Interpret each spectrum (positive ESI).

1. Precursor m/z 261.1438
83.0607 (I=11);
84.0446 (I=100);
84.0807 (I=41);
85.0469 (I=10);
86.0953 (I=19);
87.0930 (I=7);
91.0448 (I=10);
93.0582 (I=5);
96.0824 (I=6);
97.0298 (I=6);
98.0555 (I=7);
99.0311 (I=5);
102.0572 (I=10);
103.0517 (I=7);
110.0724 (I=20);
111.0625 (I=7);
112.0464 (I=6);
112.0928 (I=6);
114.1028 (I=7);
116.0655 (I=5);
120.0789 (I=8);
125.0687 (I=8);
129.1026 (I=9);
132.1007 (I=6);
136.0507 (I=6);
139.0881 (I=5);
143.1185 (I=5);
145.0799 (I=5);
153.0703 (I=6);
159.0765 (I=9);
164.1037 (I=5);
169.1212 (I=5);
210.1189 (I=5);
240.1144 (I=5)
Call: Ion C11H21N2O5+, likely [M+H]+ of C11H20N2O5; structure open. Likely class: Carboxylic acids and derivatives. Estimated probability 0.92. Elutes at 71 s.
Fragment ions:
83.0607 = C4H7N2+
84.0446 = C4H6NO+
84.0807 = C5H10N+
86.0953 = C5H12N+
129.1026 = C6H13N2O+
132.1007 = C6H14NO2+
159.0765 = C6H11N2O3+
169.1212 = C10H17O2+
Possible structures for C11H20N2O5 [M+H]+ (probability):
Glu-Leu, CC(C)CC(NC(=O)C(N)CCC(=O)O)C(=O)O 0.06
glutamylisoleucine, CCC(C)C(NC(=O)C(N)CCC(=O)O)C(=O)O 0.04
other 0.90

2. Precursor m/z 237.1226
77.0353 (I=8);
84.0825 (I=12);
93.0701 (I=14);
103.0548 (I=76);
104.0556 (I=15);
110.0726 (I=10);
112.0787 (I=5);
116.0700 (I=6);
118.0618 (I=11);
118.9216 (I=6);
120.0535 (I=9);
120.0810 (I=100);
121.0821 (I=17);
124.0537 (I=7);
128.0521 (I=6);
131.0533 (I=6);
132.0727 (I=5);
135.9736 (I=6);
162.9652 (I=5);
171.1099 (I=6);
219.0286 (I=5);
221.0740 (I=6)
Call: Ion C12H17N2O3+, likely [M+H]+ of C12H16N2O3; structure open. Likely class: Carboxylic acids and derivatives. Estimated probability 0.91. Elutes at 72 s.
Fragment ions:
93.0701 = C7H9+
103.0548 = C8H7+
116.0700 = C5H10NO2+
120.0810 = C8H10N+

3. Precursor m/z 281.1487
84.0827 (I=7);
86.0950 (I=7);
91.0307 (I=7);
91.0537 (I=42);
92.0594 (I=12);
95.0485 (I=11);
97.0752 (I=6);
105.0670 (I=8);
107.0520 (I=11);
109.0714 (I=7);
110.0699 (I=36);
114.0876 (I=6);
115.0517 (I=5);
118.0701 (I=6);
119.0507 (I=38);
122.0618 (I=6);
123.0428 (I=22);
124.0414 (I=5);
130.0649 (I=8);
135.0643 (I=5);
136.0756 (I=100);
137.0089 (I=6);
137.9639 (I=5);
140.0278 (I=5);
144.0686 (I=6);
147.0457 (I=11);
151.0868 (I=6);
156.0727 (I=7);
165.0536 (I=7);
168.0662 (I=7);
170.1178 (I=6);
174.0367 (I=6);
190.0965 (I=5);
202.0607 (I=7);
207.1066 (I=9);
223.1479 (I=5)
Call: Ion C14H21N2O4+, likely [M+H]+ of C14H20N2O4; structure open. Likely class: Carboxylic acids and derivatives. Estimated probability 0.94. Elutes at 90 s.
Fragment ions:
91.0537 = C7H7+
95.0485 = C6H7O+
97.0752 = C5H9N2+
123.0428 = C7H7O2+
130.0649 = C9H8N+
135.0643 = C5H11O4+
136.0756 = C8H10NO+
151.0868 = C8H11N2O+
165.0536 = C9H9O3+
170.1178 = C9H16NO2+

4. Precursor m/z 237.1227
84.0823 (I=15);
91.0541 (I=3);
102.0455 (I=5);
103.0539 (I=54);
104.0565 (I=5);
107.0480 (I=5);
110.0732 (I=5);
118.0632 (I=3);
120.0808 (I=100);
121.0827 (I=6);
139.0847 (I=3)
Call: Composition C12H17N2O3+; not identified further. Likely class: Carboxylic acids and derivatives. Estimated probability 0.99. Elutes at 117 s.
Fragment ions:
103.0539 = C8H7+
107.0480 = C7H7O+
120.0808 = C8H10N+

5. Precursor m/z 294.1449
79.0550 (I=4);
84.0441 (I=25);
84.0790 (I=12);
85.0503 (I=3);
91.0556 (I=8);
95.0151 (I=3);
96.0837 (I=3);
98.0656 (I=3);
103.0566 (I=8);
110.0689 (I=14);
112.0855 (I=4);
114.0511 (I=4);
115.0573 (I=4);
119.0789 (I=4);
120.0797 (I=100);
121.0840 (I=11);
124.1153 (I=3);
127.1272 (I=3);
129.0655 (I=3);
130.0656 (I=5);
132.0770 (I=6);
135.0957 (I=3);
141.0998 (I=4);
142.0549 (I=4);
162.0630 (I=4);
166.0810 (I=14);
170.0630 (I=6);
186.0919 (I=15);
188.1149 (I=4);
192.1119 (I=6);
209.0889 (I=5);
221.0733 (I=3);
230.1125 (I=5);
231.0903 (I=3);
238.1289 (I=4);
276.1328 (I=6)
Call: Ion C14H20N3O4+, likely [M+H]+ of C14H19N3O4; structure open. Likely class: Carboxylic acids and derivatives. Estimated probability 0.98. Elutes at 124 s.
Fragment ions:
84.0441 = C4H6NO+
120.0797 = C8H10N+
130.0656 = C9H8N+
132.0770 = C4H10N3O2+
166.0810 = C4H12N3O4+
192.1119 = C10H14N3O+
230.1125 = C9H16N3O4+
276.1328 = C14H18N3O3+
Possible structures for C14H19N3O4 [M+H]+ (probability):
Gln-Phe, NC(=O)CCC(N)C(=O)NC(Cc1ccccc1)C(=O)O 0.45
NC(=O)C(Cc1ccccc1)NC(=O)CCC(N)C(=O)O 0.17
NC(=O)C(N)CCC(=O)NC(Cc1ccccc1)C(=O)O (in silico) 0.03
other 0.35

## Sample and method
Species: Mus musculus
Acquired on: maXis
Preparation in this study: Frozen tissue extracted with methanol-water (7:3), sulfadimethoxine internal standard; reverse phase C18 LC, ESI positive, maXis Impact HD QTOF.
Extract: methanol-water (7:3)
Method: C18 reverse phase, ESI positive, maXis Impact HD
Treatment: vehicle gavage
Material: duodenum
Health: healthy
Background: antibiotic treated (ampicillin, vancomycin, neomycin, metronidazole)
Title: Antibiotic Mice All Tissue
Keywords: Antibiotics, Bile Acids, Mice tissue
Repository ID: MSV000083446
